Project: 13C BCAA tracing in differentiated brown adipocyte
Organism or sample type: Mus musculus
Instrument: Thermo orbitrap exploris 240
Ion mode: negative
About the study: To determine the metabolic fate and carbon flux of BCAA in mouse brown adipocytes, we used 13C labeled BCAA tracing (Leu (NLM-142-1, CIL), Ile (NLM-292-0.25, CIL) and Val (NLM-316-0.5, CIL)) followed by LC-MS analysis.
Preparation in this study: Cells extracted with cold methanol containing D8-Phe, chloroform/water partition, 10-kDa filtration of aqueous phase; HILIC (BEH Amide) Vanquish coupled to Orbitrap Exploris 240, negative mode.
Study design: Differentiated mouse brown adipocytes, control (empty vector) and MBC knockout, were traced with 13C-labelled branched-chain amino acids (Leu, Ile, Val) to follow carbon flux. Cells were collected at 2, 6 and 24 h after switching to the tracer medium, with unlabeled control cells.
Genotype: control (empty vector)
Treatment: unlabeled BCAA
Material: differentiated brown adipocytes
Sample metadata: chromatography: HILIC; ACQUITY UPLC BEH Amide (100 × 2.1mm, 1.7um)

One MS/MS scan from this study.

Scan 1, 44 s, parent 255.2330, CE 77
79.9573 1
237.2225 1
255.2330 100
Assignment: Composition C16H31O2-; not identified further. Estimated probability 0.98.
Peak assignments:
237.2225: C16H29O- loss of H2O
255.2330: precursor
